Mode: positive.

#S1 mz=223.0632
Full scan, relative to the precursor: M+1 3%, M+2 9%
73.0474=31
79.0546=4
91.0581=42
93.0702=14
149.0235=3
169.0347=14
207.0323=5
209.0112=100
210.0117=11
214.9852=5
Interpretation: Unassigned. RT = 19.8 min CE 55.

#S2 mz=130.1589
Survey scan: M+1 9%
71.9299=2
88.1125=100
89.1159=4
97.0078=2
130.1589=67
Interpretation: Composition C8H20N+; not identified further. Class: Organonitrogen compounds. RT = 18.4 min CE 55.
Fragment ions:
- m/z 88.1125 C5H14N+
- m/z 130.1589 C8H20N+ (precursor)

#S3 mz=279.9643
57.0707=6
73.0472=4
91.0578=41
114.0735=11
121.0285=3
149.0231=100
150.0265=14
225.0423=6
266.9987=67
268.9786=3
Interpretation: No confident match or formula. RT = 20.8 min CE 55.

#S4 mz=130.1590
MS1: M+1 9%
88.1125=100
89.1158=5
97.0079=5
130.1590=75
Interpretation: Composition C8H20N+; not identified further. RT = 19.2 min CE 55.
Fragment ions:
- m/z 88.1125 C5H14N+
- m/z 130.1590 C8H20N+ (precursor)

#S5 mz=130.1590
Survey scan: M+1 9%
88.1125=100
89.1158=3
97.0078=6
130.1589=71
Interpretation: Composition C8H20N+; not identified further. Class: Organonitrogen compounds. RT = 18.7 min CE 55.
Fragment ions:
- m/z 88.1125 C5H14N+
- m/z 130.1589 C8H20N+ (precursor)

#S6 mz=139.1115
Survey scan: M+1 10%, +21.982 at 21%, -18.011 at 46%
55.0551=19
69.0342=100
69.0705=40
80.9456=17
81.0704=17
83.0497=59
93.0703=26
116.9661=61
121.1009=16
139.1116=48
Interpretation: Likely formula C9H14O ([M+H]+, ion C9H15O+). RT = 18.9 min CE 55.
Fragment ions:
- m/z 55.0551 C4H7+
- m/z 69.0342 C4H5O+
- m/z 69.0705 C5H9+
- m/z 81.0704 C6H9+
- m/z 83.0497 C5H7O+
- m/z 93.0703 C7H9+
- m/z 121.1009 C9H13+
- m/z 139.1116 C9H15O+ (precursor)

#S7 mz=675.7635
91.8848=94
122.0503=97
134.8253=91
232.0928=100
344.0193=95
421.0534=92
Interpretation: Unassigned. RT = 20.8 min CE 55.

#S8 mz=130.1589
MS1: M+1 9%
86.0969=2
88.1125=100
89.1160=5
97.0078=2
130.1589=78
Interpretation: Composition C8H20N+; not identified further. RT = 19.8 min CE 55.
Fragment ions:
- m/z 88.1125 C5H14N+
- m/z 130.1589 C8H20N+ (precursor)

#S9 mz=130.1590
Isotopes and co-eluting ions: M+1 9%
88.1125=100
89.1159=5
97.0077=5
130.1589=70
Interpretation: Composition C8H20N+; not identified further. RT = 18.9 min CE 55.
Fragment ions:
- m/z 88.1125 C5H14N+
- m/z 130.1589 C8H20N+ (precursor)

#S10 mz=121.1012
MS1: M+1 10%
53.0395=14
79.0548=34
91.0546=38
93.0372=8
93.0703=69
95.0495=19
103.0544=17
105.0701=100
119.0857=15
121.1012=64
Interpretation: Composition C9H13+; not identified further. RT = 22.0 min CE 55.
Fragment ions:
- m/z 53.0395 C4H5+
- m/z 79.0548 C6H7+
- m/z 91.0546 C7H7+
- m/z 93.0703 C7H9+
- m/z 105.0701 C8H9+
- m/z 121.1012 C9H13+ (precursor)

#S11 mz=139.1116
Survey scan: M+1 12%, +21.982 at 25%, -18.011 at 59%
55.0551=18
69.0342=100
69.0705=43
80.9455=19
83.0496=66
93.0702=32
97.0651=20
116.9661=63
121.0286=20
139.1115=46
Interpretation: Likely formula C9H14O ([M+H]+, ion C9H15O+). RT = 19.7 min CE 55.
Fragment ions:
- m/z 55.0551 C4H7+
- m/z 69.0342 C4H5O+
- m/z 69.0705 C5H9+
- m/z 83.0496 C5H7O+
- m/z 93.0702 C7H9+
- m/z 97.0651 C6H9O+
- m/z 139.1115 C9H15O+ (precursor)

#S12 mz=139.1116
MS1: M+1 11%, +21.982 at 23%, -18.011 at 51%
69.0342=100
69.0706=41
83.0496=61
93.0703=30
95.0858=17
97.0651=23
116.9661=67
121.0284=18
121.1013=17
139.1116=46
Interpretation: Likely formula C9H14O ([M+H]+, ion C9H15O+). RT = 19.2 min CE 55.
Fragment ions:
- m/z 69.0342 C4H5O+
- m/z 69.0706 C5H9+
- m/z 83.0496 C5H7O+
- m/z 93.0703 C7H9+
- m/z 95.0858 C7H11+
- m/z 97.0651 C6H9O+
- m/z 121.1013 C9H13+
- m/z 139.1116 C9H15O+ (precursor)

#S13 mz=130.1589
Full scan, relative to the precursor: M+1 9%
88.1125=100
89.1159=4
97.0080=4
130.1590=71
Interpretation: Composition C8H20N+; not identified further. RT = 19.0 min CE 55.
Fragment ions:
- m/z 88.1125 C5H14N+
- m/z 130.1590 C8H20N+ (precursor)

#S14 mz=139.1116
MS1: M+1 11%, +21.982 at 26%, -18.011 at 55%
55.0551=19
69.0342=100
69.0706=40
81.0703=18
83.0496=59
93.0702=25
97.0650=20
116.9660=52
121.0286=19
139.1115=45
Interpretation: Likely formula C9H14O ([M+H]+, ion C9H15O+). RT = 18.4 min CE 55.
Fragment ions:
- m/z 55.0551 C4H7+
- m/z 69.0342 C4H5O+
- m/z 69.0706 C5H9+
- m/z 81.0703 C6H9+
- m/z 83.0496 C5H7O+
- m/z 93.0702 C7H9+
- m/z 97.0650 C6H9O+
- m/z 139.1115 C9H15O+ (precursor)

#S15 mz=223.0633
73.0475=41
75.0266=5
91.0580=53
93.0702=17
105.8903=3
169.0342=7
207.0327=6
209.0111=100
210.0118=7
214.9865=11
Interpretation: Unknown. RT = 19.0 min CE 55.

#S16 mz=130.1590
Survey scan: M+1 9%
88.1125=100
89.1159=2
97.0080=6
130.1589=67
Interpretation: Composition C8H20N+; not identified further. RT = 19.7 min CE 55.
Fragment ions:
- m/z 88.1125 C5H14N+
- m/z 130.1589 C8H20N+ (precursor)

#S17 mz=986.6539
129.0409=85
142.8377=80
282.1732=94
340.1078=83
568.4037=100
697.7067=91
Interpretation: No confident match or formula. RT = 20.9 min CE 55.

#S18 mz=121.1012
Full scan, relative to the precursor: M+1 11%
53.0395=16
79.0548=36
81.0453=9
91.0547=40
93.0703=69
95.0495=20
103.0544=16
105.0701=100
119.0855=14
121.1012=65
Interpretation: Composition C9H13+; not identified further. RT = 22.2 min CE 55.
Chance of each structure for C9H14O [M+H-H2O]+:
- 0.05 cyclonona-2,6-dien-1-ol, OC1C=CCCC=CCC1
- 0.03 nona-3,5,7-trien-2-ol, CC=CC=CC=CC(C)O
- 0.92 other
Fragment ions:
- m/z 53.0395 C4H5+
- m/z 79.0548 C6H7+
- m/z 91.0547 C7H7+
- m/z 93.0703 C7H9+
- m/z 105.0701 C8H9+
- m/z 121.1012 C9H13+ (precursor)

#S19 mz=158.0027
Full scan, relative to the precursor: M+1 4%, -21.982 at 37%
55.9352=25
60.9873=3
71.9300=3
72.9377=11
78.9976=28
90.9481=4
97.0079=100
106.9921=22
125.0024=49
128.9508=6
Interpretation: No annotation. RT = 19.1 min CE 55.

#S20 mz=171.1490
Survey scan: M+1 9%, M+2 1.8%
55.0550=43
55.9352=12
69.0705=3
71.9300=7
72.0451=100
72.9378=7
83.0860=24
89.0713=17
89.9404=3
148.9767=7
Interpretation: Likely formula C9H18N2O ([M+H]+, ion C9H19N2O+). RT = 20.4 min CE 55.
Chance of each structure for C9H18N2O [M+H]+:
- 0.25 3-Cyclohexyl-1,1-dimethylurea, CN(C)C(=O)NC1CCCCC1
- 0.75 other
Fragment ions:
- m/z 55.0550 C4H7+
- m/z 72.0451 C3H6NO+
- m/z 83.0860 C6H11+
- m/z 89.0713 C3H9N2O+

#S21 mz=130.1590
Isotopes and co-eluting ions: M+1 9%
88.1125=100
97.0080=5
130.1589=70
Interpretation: Composition C8H20N+; not identified further. RT = 19.5 min CE 55.
Fragment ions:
- m/z 88.1125 C5H14N+
- m/z 130.1589 C8H20N+ (precursor)

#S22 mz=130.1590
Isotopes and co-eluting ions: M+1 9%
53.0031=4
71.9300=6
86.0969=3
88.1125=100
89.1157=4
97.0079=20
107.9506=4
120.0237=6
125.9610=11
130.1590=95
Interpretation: Composition C8H20N+; not identified further. RT = 20.6 min CE 55.
Fragment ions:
- m/z 88.1125 C5H14N+
- m/z 130.1590 C8H20N+ (precursor)

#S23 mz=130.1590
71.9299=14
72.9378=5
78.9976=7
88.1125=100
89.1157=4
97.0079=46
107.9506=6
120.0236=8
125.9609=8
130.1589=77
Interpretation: Composition C8H20N+; not identified further. Class: Organonitrogen compounds. RT = 21.5 min CE 55.
Fragment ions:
- m/z 88.1125 C5H14N+
- m/z 130.1589 C8H20N+ (precursor)

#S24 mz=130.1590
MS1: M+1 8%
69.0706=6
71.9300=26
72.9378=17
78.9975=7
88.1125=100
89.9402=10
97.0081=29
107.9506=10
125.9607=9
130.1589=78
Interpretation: Composition C8H20N+; not identified further. RT = 22.0 min CE 55.
Fragment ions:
- m/z 69.0706 C5H9+
- m/z 88.1125 C5H14N+
- m/z 130.1589 C8H20N+ (precursor)

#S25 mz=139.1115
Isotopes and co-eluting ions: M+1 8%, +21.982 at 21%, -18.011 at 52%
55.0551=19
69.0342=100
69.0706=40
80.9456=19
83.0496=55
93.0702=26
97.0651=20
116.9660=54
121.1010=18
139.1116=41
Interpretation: Likely formula C9H14O ([M+H]+, ion C9H15O+). RT = 19.5 min CE 55.
Fragment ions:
- m/z 55.0551 C4H7+
- m/z 69.0342 C4H5O+
- m/z 69.0706 C5H9+
- m/z 83.0496 C5H7O+
- m/z 93.0702 C7H9+
- m/z 97.0651 C6H9O+
- m/z 121.1010 C9H13+
- m/z 139.1116 C9H15O+ (precursor)

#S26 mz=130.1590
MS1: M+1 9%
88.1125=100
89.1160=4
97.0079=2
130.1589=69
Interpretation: Composition C8H20N+; not identified further. RT = 20.0 min CE 55.
Fragment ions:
- m/z 88.1125 C5H14N+
- m/z 130.1589 C8H20N+ (precursor)

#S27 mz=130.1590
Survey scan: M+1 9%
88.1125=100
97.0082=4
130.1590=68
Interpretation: Composition C8H20N+; not identified further. RT = 19.4 min CE 55.
Fragment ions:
- m/z 88.1125 C5H14N+
- m/z 130.1590 C8H20N+ (precursor)

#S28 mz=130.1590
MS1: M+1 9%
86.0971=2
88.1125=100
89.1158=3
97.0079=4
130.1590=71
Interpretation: Composition C8H20N+; not identified further. Class: Organonitrogen compounds. RT = 18.6 min CE 55.
Fragment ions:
- m/z 88.1125 C5H14N+
- m/z 130.1590 C8H20N+ (precursor)

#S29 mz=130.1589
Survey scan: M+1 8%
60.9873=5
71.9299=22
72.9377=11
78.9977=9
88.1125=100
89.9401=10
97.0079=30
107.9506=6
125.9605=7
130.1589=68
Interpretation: Composition C8H20N+; not identified further. RT = 21.8 min CE 55.
Fragment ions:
- m/z 88.1125 C5H14N+
- m/z 130.1589 C8H20N+ (precursor)

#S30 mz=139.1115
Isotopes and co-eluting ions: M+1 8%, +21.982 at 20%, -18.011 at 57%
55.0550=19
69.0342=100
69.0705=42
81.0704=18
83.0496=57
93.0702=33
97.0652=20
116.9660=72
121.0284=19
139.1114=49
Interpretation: Likely formula C9H14O ([M+H]+, ion C9H15O+). RT = 18.7 min CE 55.
Fragment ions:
- m/z 55.0550 C4H7+
- m/z 69.0342 C4H5O+
- m/z 69.0705 C5H9+
- m/z 81.0704 C6H9+
- m/z 83.0496 C5H7O+
- m/z 93.0702 C7H9+
- m/z 97.0652 C6H9O+
- m/z 139.1114 C9H15O+ (precursor)

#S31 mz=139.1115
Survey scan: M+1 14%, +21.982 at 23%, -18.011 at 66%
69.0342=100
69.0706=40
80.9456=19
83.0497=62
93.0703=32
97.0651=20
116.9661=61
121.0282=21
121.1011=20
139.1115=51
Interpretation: Likely formula C9H14O ([M+H]+, ion C9H15O+). RT = 20.0 min CE 55.
Fragment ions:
- m/z 69.0342 C4H5O+
- m/z 69.0706 C5H9+
- m/z 83.0497 C5H7O+
- m/z 93.0703 C7H9+
- m/z 97.0651 C6H9O+
- m/z 121.1011 C9H13+
- m/z 139.1115 C9H15O+ (precursor)

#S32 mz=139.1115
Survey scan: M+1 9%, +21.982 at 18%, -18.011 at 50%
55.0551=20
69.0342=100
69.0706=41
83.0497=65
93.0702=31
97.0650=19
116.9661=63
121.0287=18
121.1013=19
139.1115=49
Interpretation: Likely formula C9H14O ([M+H]+, ion C9H15O+). RT = 19.8 min CE 55.
Fragment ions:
- m/z 55.0551 C4H7+
- m/z 69.0342 C4H5O+
- m/z 69.0706 C5H9+
- m/z 83.0497 C5H7O+
- m/z 93.0702 C7H9+
- m/z 97.0650 C6H9O+
- m/z 121.1013 C9H13+
- m/z 139.1115 C9H15O+ (precursor)

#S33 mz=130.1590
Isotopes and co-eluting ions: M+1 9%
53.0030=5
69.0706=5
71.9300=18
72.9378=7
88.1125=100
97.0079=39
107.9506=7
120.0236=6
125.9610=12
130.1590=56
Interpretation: Composition C8H20N+; not identified further. RT = 22.1 min CE 55.
Fragment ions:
- m/z 69.0706 C5H9+
- m/z 88.1125 C5H14N+
- m/z 130.1590 C8H20N+ (precursor)

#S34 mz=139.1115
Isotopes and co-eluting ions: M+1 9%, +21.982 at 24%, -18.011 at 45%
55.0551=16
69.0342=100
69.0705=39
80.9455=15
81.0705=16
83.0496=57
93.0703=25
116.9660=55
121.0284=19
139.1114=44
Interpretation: Likely formula C9H14O ([M+H]+, ion C9H15O+). RT = 19.0 min CE 55.
Fragment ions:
- m/z 55.0551 C4H7+
- m/z 69.0342 C4H5O+
- m/z 69.0705 C5H9+
- m/z 81.0705 C6H9+
- m/z 83.0496 C5H7O+
- m/z 93.0703 C7H9+
- m/z 139.1114 C9H15O+ (precursor)

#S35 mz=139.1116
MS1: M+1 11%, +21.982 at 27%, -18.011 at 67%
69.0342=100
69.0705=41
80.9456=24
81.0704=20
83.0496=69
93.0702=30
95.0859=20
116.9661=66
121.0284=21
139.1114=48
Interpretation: Likely formula C9H14O ([M+H]+, ion C9H15O+). RT = 19.4 min CE 55.
Fragment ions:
- m/z 69.0342 C4H5O+
- m/z 69.0705 C5H9+
- m/z 81.0704 C6H9+
- m/z 83.0496 C5H7O+
- m/z 93.0702 C7H9+
- m/z 95.0859 C7H11+
- m/z 139.1114 C9H15O+ (precursor)

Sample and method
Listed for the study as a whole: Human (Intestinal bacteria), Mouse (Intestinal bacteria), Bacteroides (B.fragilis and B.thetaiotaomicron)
MS platform: Thermo Q-Exactive HF
Method: Fmoc-derivatization-LC-HRMS
Material: microbial cells
Treatment: 13C-labelled inulin tracer
Time: 24 h
Sample metadata: sample source: mouse feces
Data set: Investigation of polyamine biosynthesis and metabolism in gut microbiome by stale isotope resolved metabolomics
